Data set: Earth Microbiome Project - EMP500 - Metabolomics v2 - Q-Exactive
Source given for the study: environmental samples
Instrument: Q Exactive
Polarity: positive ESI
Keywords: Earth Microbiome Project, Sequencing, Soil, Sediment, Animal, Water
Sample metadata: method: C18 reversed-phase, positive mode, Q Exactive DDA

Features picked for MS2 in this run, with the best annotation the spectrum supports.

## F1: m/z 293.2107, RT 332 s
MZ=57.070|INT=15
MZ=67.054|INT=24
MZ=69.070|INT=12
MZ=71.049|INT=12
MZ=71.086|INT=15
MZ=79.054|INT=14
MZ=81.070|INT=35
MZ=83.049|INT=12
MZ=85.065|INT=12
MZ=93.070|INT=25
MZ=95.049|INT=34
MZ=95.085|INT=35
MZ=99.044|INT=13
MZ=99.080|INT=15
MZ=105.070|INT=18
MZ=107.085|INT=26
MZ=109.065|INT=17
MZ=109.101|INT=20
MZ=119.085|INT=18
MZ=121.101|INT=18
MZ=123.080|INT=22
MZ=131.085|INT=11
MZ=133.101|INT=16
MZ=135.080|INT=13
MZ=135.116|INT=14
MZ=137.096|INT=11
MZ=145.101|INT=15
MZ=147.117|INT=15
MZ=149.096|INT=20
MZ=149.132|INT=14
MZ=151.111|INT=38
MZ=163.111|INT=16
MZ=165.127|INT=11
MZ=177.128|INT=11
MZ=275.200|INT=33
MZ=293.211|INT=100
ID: The ion is C18H29O3+.
Peak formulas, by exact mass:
- 57.070 C4H9+
- 67.054 C5H7+
- 69.070 C5H9+
- 71.049 C4H7O+
- 71.086 C5H11+
- 79.054 C6H7+
- 81.070 C6H9+
- 83.049 C5H7O+
- 85.065 C5H9O+
- 93.070 C7H9+
- 95.049 C6H7O+
- 95.085 C7H11+
- 99.044 C5H7O2+
- 99.080 C6H11O+
- 105.070 C8H9+
- 107.085 C8H11+
- 109.065 C7H9O+
- 109.101 C8H13+
- 119.085 C9H11+
- 121.101 C9H13+
- 123.080 C8H11O+
- 131.085 C10H11+
- 133.101 C10H13+
- 135.080 C9H11O+
- 135.116 C10H15+
- 137.096 C9H13O+
- 145.101 C11H13+
- 147.117 C11H15+
- 149.096 C10H13O+
- 149.132 C11H17+
- 151.111 C10H15O+
- 163.111 C11H15O+
- 165.127 C11H17O+
- 177.128 C12H17O+
- 275.200 C18H27O2+ (H2O lost)
- 293.211 C18H29O3+ (precursor)

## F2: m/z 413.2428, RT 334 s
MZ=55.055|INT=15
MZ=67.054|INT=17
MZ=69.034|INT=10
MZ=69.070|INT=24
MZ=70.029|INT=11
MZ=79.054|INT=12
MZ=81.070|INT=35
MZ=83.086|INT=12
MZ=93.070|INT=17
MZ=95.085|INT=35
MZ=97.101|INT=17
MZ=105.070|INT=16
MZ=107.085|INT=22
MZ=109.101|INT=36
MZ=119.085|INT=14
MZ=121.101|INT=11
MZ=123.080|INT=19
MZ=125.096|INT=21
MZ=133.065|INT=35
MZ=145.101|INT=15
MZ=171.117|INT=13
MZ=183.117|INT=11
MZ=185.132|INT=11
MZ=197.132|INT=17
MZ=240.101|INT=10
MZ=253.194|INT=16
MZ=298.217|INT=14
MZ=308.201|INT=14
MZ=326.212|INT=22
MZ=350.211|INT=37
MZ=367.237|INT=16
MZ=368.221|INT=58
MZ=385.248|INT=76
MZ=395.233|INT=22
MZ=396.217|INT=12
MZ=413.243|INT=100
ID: Best ion formula, uncertain: C24H33N2O4+.
Peak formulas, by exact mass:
- 55.055 C4H7+
- 67.054 C5H7+
- 69.034 C4H5O+
- 69.070 C5H9+
- 70.029 C3H4NO+
- 79.054 C6H7+
- 81.070 C6H9+
- 83.086 C6H11+
- 93.070 C7H9+
- 95.085 C7H11+
- 97.101 C7H13+
- 105.070 C8H9+
- 107.085 C8H11+
- 109.101 C8H13+
- 119.085 C9H11+
- 121.101 C9H13+
- 123.080 C8H11O+
- 125.096 C8H13O+
- 133.065 C9H9O+
- 145.101 C11H13+
- 171.117 C13H15+
- 183.117 C14H15+
- 185.132 C14H17+
- 197.132 C15H17+
- 240.101 C15H14NO2+
- 253.194 C19H25+
- 298.217 C20H28NO+
- 308.201 C21H26NO+
- 326.212 C21H28NO2+ (C3H5NO2 lost)
- 350.211 C23H28NO2+ (CH5NO2 lost)
- 367.237 C23H31N2O2+ (CH2O2 lost)
- 368.221 C23H30NO3+ (CH3NO lost)
- 385.248 C23H33N2O3+ (CO lost)
- 395.233 C24H31N2O3+ (H2O lost)
- 396.217 C24H30NO4+ (NH3 lost)
- 413.243 C24H33N2O4+ (precursor)

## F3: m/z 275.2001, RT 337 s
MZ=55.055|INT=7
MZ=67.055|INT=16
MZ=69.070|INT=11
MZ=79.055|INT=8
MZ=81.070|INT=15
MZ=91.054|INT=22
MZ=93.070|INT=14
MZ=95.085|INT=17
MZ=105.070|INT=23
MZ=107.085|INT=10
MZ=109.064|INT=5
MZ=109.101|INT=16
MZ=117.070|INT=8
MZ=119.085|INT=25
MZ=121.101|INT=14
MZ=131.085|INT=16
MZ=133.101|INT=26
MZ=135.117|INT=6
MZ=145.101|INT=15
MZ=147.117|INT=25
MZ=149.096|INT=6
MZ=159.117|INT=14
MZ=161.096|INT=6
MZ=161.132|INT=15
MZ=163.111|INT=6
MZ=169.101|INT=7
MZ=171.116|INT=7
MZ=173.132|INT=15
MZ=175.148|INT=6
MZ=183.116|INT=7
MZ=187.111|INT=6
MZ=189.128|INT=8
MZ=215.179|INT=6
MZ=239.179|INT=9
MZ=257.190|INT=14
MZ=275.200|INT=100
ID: The ion is C18H27O2+. Class: Fatty Acyls.
Peak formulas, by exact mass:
- 55.055 C4H7+
- 67.055 C5H7+
- 69.070 C5H9+
- 79.055 C6H7+
- 81.070 C6H9+
- 91.054 C7H7+
- 93.070 C7H9+
- 95.085 C7H11+
- 105.070 C8H9+
- 107.085 C8H11+
- 109.064 C7H9O+
- 109.101 C8H13+
- 117.070 C9H9+
- 119.085 C9H11+
- 121.101 C9H13+
- 131.085 C10H11+
- 133.101 C10H13+
- 135.117 C10H15+
- 145.101 C11H13+
- 147.117 C11H15+
- 149.096 C10H13O+
- 159.117 C12H15+
- 161.096 C11H13O+
- 161.132 C12H17+
- 163.111 C11H15O+
- 171.116 C13H15+
- 173.132 C13H17+
- 175.148 C13H19+
- 187.111 C13H15O+ (C5H12O lost)
- 189.128 C13H17O+ (C5H10O lost)
- 215.179 C16H23+ (C2H4O2 lost)
- 239.179 C18H23+ (2 H2O lost)
- 257.190 C18H25O+ (H2O lost)
- 275.200 C18H27O2+ (precursor)

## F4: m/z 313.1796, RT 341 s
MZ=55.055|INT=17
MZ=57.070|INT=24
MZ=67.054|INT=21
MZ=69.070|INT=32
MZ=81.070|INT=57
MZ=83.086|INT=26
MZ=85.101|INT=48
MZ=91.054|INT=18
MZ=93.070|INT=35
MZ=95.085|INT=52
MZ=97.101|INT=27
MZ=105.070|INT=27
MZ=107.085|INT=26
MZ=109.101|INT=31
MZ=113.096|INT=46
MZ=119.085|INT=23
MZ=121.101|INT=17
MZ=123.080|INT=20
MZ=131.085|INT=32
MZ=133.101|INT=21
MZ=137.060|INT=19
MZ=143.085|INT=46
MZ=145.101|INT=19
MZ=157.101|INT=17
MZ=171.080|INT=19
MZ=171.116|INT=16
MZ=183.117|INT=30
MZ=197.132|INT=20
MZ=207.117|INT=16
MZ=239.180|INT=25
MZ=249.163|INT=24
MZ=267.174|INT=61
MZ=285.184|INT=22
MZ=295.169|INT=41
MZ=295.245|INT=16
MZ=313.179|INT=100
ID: The ion is C20H25O3+.
Peak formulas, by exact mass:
- 55.055 C4H7+
- 57.070 C4H9+
- 67.054 C5H7+
- 69.070 C5H9+
- 81.070 C6H9+
- 83.086 C6H11+
- 85.101 C6H13+
- 91.054 C7H7+
- 93.070 C7H9+
- 95.085 C7H11+
- 97.101 C7H13+
- 105.070 C8H9+
- 107.085 C8H11+
- 109.101 C8H13+
- 113.096 C7H13O+
- 119.085 C9H11+
- 121.101 C9H13+
- 123.080 C8H11O+
- 131.085 C10H11+
- 133.101 C10H13+
- 137.060 C8H9O2+
- 143.085 C11H11+
- 145.101 C11H13+
- 157.101 C12H13+
- 171.080 C12H11O+
- 171.116 C13H15+
- 183.117 C14H15+
- 197.132 C15H17+
- 207.117 C16H15+
- 239.180 C18H23+ (C2H2O3 lost)
- 249.163 C19H21+ (CH2O2 + H2O lost)
- 267.174 C19H23O+ (CH2O2 lost)
- 285.184 C19H25O2+ (CO lost)
- 295.169 C20H23O2+ (H2O lost)
- 313.179 C20H25O3+ (precursor)

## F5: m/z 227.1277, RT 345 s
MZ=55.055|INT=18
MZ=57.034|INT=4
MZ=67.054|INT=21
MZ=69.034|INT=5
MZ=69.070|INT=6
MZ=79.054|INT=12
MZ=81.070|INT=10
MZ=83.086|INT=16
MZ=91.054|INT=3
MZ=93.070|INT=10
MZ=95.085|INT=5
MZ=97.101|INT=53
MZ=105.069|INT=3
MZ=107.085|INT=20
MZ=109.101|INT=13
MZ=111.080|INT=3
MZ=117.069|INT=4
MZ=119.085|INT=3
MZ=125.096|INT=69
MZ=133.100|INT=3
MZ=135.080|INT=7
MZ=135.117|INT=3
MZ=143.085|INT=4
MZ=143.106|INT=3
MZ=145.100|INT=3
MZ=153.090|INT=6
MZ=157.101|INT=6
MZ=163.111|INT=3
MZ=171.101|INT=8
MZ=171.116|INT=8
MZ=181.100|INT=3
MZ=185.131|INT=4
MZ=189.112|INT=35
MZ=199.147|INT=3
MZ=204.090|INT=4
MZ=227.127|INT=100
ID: The ion is C12H19O4+.
Peak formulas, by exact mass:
- 55.055 C4H7+
- 57.034 C3H5O+
- 67.054 C5H7+
- 69.034 C4H5O+
- 69.070 C5H9+
- 79.054 C6H7+
- 81.070 C6H9+
- 83.086 C6H11+
- 91.054 C7H7+
- 93.070 C7H9+
- 95.085 C7H11+
- 97.101 C7H13+
- 105.069 C8H9+
- 107.085 C8H11+
- 109.101 C8H13+
- 111.080 C7H11O+
- 117.069 C9H9+
- 119.085 C9H11+
- 125.096 C8H13O+
- 133.100 C10H13+ (C2H6O4 lost)
- 135.080 C9H11O+ (C3H8O3 lost)
- 135.117 C10H15+ (C2H4O4 lost)
- 143.085 C11H11+ (CH8O4 lost)
- 143.106 C8H15O2+ (C4H4O2 lost)
- 145.100 C11H13+ (CH6O4 lost)
- 153.090 C9H13O2+ (C3H6O2 lost)
- 163.111 C11H15O+ (CH2O2 + H2O lost)
- 171.101 C9H15O3+ (C3H4O lost)
- 189.112 C9H17O4+ (C3H2 lost)
- 227.127 C12H19O4+ (precursor)

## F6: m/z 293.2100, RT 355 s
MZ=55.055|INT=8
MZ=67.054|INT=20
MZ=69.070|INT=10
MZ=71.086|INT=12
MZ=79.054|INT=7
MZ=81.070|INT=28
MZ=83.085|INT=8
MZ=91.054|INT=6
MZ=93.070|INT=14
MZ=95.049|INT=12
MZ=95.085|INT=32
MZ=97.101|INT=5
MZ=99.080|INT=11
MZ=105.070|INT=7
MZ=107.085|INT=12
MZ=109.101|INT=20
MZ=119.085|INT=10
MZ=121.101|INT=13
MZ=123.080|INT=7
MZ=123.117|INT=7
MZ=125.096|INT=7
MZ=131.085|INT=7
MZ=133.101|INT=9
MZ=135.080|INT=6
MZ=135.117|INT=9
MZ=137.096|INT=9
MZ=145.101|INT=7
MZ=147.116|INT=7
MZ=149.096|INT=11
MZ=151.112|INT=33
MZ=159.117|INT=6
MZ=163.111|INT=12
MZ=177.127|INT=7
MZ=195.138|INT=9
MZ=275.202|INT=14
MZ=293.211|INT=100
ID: The ion is C18H29O3+. Class: Fatty Acyls.
Peak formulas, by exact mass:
- 55.055 C4H7+
- 67.054 C5H7+
- 69.070 C5H9+
- 71.086 C5H11+
- 79.054 C6H7+
- 81.070 C6H9+
- 83.085 C6H11+
- 91.054 C7H7+
- 93.070 C7H9+
- 95.049 C6H7O+
- 95.085 C7H11+
- 97.101 C7H13+
- 99.080 C6H11O+
- 105.070 C8H9+
- 107.085 C8H11+
- 109.101 C8H13+
- 119.085 C9H11+
- 121.101 C9H13+
- 123.080 C8H11O+
- 123.117 C9H15+
- 125.096 C8H13O+
- 131.085 C10H11+
- 133.101 C10H13+
- 135.080 C9H11O+
- 135.117 C10H15+
- 137.096 C9H13O+
- 145.101 C11H13+
- 147.116 C11H15+
- 149.096 C10H13O+
- 151.112 C10H15O+
- 159.117 C12H15+
- 163.111 C11H15O+
- 177.127 C12H17O+
- 195.138 C12H19O2+ (C6H10O lost)
- 293.211 C18H29O3+ (precursor)

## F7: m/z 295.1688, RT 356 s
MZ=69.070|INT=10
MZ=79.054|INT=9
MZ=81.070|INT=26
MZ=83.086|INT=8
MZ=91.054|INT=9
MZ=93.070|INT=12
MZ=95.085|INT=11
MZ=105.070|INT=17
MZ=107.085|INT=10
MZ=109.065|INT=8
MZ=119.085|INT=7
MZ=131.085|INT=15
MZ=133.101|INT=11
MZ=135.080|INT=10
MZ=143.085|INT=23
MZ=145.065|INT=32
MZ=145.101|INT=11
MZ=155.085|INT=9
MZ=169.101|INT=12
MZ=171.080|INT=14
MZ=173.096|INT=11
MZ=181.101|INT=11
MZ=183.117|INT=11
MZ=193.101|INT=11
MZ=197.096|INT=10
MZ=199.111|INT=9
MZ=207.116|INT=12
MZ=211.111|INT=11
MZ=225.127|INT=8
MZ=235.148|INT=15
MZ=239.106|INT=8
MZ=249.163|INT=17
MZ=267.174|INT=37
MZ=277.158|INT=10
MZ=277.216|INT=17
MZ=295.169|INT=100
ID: The ion is C20H23O2+.
Peak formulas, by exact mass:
- 69.070 C5H9+
- 79.054 C6H7+
- 81.070 C6H9+
- 83.086 C6H11+
- 91.054 C7H7+
- 93.070 C7H9+
- 95.085 C7H11+
- 105.070 C8H9+
- 107.085 C8H11+
- 109.065 C7H9O+
- 119.085 C9H11+
- 131.085 C10H11+
- 133.101 C10H13+
- 135.080 C9H11O+
- 143.085 C11H11+
- 145.065 C10H9O+
- 145.101 C11H13+
- 155.085 C12H11+
- 169.101 C13H13+
- 171.080 C12H11O+
- 173.096 C12H13O+
- 181.101 C14H13+
- 183.117 C14H15+
- 193.101 C15H13+
- 197.096 C14H13O+ (C6H10O lost)
- 199.111 C14H15O+ (C6H8O lost)
- 207.116 C16H15+ (C4H8O2 lost)
- 211.111 C15H15O+ (C5H8O lost)
- 225.127 C16H17O+ (C4H6O lost)
- 235.148 C18H19+ (C2H4O2 lost)
- 239.106 C16H15O2+ (C4H8 lost)
- 249.163 C19H21+ (CH2O2 lost)
- 267.174 C19H23O+ (CO lost)
- 277.158 C20H21O+ (H2O lost)
- 295.169 C20H23O2+ (precursor)

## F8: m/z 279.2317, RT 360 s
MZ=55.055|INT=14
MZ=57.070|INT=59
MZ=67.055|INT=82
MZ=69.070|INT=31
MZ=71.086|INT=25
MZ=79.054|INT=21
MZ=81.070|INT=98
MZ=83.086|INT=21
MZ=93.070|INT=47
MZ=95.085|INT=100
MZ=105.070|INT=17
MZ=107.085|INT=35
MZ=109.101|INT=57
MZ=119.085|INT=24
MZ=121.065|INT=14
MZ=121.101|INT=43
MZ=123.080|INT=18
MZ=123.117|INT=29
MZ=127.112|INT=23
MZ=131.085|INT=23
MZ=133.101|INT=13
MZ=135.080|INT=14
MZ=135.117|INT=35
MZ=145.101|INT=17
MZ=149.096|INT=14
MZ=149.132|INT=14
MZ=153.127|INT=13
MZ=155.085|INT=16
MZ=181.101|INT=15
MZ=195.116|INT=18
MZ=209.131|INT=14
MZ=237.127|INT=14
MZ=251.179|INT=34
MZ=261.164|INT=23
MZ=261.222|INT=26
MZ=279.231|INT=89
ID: The ion is C18H31O2+. Class: Fatty Acyls.
Peak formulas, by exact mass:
- 55.055 C4H7+
- 57.070 C4H9+
- 67.055 C5H7+
- 69.070 C5H9+
- 71.086 C5H11+
- 79.054 C6H7+
- 81.070 C6H9+
- 83.086 C6H11+
- 93.070 C7H9+
- 95.085 C7H11+
- 105.070 C8H9+
- 107.085 C8H11+
- 109.101 C8H13+
- 119.085 C9H11+
- 121.065 C8H9O+
- 121.101 C9H13+
- 123.080 C8H11O+
- 123.117 C9H15+
- 127.112 C8H15O+
- 131.085 C10H11+
- 133.101 C10H13+
- 135.080 C9H11O+
- 135.117 C10H15+
- 145.101 C11H13+
- 149.096 C10H13O+
- 149.132 C11H17+
- 153.127 C10H17O+
- 261.222 C18H29O+ (H2O lost)
- 279.231 C18H31O2+ (precursor)
